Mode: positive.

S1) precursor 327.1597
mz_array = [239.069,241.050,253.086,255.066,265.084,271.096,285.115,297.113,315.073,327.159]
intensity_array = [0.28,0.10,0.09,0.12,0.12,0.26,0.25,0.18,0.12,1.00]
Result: C20H23O4+; most likely C20H22O4 as [M+H]+. No structure assigned. Confidence 0.94. Eluted at 3.2 min.
Peak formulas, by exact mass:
  239.069 C15H11O3+
  241.050 C14H9O4+
  253.086 C16H13O3+
  255.066 C15H11O4+
  271.096 C16H15O4+
  297.113 C18H17O4+
  327.159 C20H23O4+ precursor
Structure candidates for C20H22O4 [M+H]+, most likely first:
  Dentatin, C=CC(C)(C)c1c2c(c(OC)c3ccc(=O)oc13)C=CC(C)(C)O2 29%
  C=CC(C)(C)c1c(OC)c2c(c3ccc(=O)oc13)OC(C)(C)C=C2 17%
  something else 54%

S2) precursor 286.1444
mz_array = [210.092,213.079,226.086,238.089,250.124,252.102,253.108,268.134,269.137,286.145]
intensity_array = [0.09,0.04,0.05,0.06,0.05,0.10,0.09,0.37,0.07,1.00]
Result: C17H20NO3+; most likely C17H19NO3 as [M+H]+. No structure assigned. Confidence 0.97. Eluted at 3.3 min.
Peak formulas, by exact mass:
  210.092 C14H12NO+
  213.079 C13H11NO2+•
  226.086 C14H12NO2+
  252.102 C16H14NO2+
  268.134 C17H18NO2+
  286.145 C17H20NO3+ precursor

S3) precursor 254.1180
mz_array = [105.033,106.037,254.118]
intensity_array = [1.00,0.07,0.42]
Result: The ion is C16H16NO2+. Confidence 0.98. Eluted at 3.4 min.
Peak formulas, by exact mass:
  105.033 C7H5O+
  254.118 C16H16NO2+ precursor

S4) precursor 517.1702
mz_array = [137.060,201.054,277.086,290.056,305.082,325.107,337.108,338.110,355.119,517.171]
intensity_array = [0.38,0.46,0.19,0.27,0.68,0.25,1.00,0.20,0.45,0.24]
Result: The ion is C26H29O11+. Likely class: 2-arylbenzofuran flavonoids. Confidence 0.99. Eluted at 3.5 min.
Peak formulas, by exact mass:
  137.060 C8H9O2+
  201.054 C12H9O3+
  277.086 C18H13O3+
  325.107 C19H17O5+
  337.108 C20H17O5+
  517.171 C26H29O11+ precursor

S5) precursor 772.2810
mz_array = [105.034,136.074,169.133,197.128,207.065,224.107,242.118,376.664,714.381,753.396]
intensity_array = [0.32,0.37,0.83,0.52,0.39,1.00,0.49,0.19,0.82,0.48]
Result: Not annotated. Eluted at 3.6 min.

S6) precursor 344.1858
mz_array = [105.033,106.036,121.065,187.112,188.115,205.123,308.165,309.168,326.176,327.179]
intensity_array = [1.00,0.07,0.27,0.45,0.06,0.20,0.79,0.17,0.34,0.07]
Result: The ion is C20H26NO4+. Confidence 1.00. Eluted at 3.7 min.
Peak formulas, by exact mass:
  105.033 C7H5O+
  121.065 C8H9O+
  187.112 C13H15O+
  205.123 C13H17O2+
  308.165 C20H22NO2+
  326.176 C20H24NO3+

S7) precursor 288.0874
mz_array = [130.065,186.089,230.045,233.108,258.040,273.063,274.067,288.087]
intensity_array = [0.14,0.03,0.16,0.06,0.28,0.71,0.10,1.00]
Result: C15H14NO5+; most likely C15H13NO5 as [M+H]+. No structure assigned. Likely class: Quinolines and derivatives. Confidence 0.97. Eluted at 3.8 min.
Peak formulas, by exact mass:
  130.065 C9H8N+
  230.045 C12H8NO4+
  258.040 C13H8NO5+
  273.063 C14H11NO5+•
  288.087 C15H14NO5+ precursor
Structure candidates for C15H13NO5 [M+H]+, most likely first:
  Citrusinine II, COc1c(O)cc(O)c2c(=O)c3cccc(O)c3n(C)c12 24%
  COc1c(O)cc(OC)c2c(=O)c3cccc(O)c3[nH]c12 (in silico) 5%
  something else 71%

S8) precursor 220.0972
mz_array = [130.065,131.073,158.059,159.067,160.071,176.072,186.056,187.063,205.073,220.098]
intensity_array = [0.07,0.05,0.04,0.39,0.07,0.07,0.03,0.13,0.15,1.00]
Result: C10H10O3, [M+CH3CN+H]+: 3-ethyl-6-hydroxyphthalide or an isomer (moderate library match). CCC1OC(=O)c2cc(O)ccc21. Eluted at 3.8 min.
Peak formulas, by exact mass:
  130.065 C9H8N+
  131.073 C9H9N+•
  158.059 C10H8NO+
  159.067 C10H9NO+•
  186.056 C11H8NO2+
  187.063 C11H9NO2+•
  205.073 C11H11NO3+•
  220.098 C12H14NO3+ precursor

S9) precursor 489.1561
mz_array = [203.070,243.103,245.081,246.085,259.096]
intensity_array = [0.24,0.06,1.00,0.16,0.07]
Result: The ion is C28H25O8+. Likely class: Coumarins and derivatives. Confidence 0.97. Eluted at 3.8 min.
Peak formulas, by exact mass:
  203.070 C12H11O3+
  245.081 C14H13O4+
  259.096 C15H15O4+

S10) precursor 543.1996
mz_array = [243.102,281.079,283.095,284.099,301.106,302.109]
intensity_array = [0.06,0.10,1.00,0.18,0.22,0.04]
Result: The ion is C30H32NaO8+. Confidence 0.94. Eluted at 3.9 min.
Peak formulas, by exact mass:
  243.102 C15H15O3+
  281.079 C15H14NaO4+
  283.095 C15H16NaO4+
  301.106 C17H17O5+

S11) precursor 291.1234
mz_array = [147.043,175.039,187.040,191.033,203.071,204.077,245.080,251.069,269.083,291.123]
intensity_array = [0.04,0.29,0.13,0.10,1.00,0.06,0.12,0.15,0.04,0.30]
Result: C16H19O5+; most likely C16H18O5 as [M+H]+. No structure assigned. Likely class: Coumarins and derivatives. Confidence 0.97. Eluted at 3.9 min.
Peak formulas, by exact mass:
  147.043 C9H7O2+
  175.039 C10H7O3+
  187.040 C11H7O3+
  191.033 C10H7O4+
  203.071 C12H11O3+
  245.080 C14H13O4+
  291.123 C16H19O5+ precursor
Structure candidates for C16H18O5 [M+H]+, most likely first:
  CCOC1c2c(ccc3ccc(=O)oc23)OC(C)(C)C1O 46%
  something else 54%

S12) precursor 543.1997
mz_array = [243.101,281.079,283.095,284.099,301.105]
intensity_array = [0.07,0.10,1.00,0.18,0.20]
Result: The ion is C30H32NaO8+. Confidence 0.94. Eluted at 3.9 min.
Peak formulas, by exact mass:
  243.101 C15H15O3+
  281.079 C15H14NaO4+
  283.095 C15H16NaO4+
  301.105 C15H18NaO5+

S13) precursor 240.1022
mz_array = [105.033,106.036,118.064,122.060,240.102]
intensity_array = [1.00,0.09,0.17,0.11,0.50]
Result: C15H14NO2+; most likely C15H13NO2 as [M+H]+. No structure assigned. Confidence 0.90. Eluted at 4.4 min.
Peak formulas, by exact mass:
  105.033 C7H5O+
  118.064 C8H8N+
  122.060 C7H8NO+
  240.102 C15H14NO2+ precursor

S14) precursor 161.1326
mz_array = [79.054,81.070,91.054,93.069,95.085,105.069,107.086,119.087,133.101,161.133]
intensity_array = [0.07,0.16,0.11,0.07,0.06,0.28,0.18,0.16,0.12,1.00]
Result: The ion is C12H17+. Confidence 1.00. Eluted at 4.5 min.
Peak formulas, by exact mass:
  79.054 C6H7+
  81.070 C6H9+
  91.054 C7H7+
  93.069 C7H9+
  95.085 C7H11+
  105.069 C8H9+
  107.086 C8H11+
  133.101 C10H13+
  161.133 C12H17+ precursor

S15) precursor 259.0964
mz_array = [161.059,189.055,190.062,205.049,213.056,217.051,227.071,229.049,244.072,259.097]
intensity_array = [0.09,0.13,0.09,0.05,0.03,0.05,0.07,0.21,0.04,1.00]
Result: The ion is C15H15O4+. Confidence 1.00. Eluted at 4.5 min.
Peak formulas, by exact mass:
  161.059 C10H9O2+
  189.055 C11H9O3+
  190.062 C11H10O3+•
  205.049 C11H9O4+
  227.071 C14H11O3+
  229.049 C13H9O4+
  244.072 C14H12O4+•
  259.097 C15H15O4+ precursor

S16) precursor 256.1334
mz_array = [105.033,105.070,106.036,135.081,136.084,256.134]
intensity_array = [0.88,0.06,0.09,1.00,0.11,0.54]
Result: The ion is C16H18NO2+. Likely class: Benzene and substituted derivatives. Confidence 1.00. Eluted at 4.6 min.
Peak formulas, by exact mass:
  105.033 C7H5O+
  105.070 C8H9+
  135.081 C9H11O+
  256.134 C16H18NO2+ precursor

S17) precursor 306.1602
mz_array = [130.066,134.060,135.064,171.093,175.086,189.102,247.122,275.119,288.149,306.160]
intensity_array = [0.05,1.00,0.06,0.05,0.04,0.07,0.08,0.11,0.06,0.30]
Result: C19H20N3O+; most likely C19H19N3O as [M+H]+. No structure assigned. Confidence 1.00. Eluted at 4.8 min.
Peak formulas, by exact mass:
  130.066 C9H8N+
  134.060 C8H8NO+
  175.086 C10H11N2O+
  189.102 C11H13N2O+
  247.122 C17H15N2+
  288.149 C19H18N3+
  306.160 C19H20N3O+ precursor

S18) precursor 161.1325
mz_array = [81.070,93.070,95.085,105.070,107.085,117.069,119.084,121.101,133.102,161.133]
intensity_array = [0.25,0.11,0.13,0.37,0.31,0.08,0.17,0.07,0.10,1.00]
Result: The ion is C12H17+. Confidence 1.00. Eluted at 4.9 min.
Peak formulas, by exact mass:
  81.070 C6H9+
  93.070 C7H9+
  95.085 C7H11+
  105.070 C8H9+
  107.085 C8H11+
  121.101 C9H13+
  133.102 C10H13+
  161.133 C12H17+ precursor

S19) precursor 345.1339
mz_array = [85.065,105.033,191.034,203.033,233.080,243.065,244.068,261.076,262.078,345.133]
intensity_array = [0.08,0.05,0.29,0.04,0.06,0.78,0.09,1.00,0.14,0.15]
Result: The ion is C19H21O6+. Confidence 0.94. Eluted at 4.9 min.
Peak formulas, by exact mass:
  85.065 C5H9O+
  105.033 C7H5O+
  191.034 C10H7O4+
  203.033 C11H7O4+
  233.080 C13H13O4+
  243.065 C14H11O4+
  261.076 C14H13O5+
  345.133 C19H21O6+ precursor

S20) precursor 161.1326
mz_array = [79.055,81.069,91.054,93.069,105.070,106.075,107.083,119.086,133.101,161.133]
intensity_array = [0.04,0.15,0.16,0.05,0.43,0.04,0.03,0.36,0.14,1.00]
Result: The ion is C12H17+. Confidence 0.99. Eluted at 5.0 min.
Peak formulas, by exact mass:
  79.055 C6H7+
  81.069 C6H9+
  91.054 C7H7+
  93.069 C7H9+
  105.070 C8H9+
  119.086 C9H11+
  133.101 C10H13+
  161.133 C12H17+ precursor

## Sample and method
Source: Citrus sinensis
MS platform: maXis 4G
Preparation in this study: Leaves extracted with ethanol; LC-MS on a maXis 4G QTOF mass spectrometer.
Run details: extract: ethanol; method: maXis 4G LC-MS; material: leaf
Dataset: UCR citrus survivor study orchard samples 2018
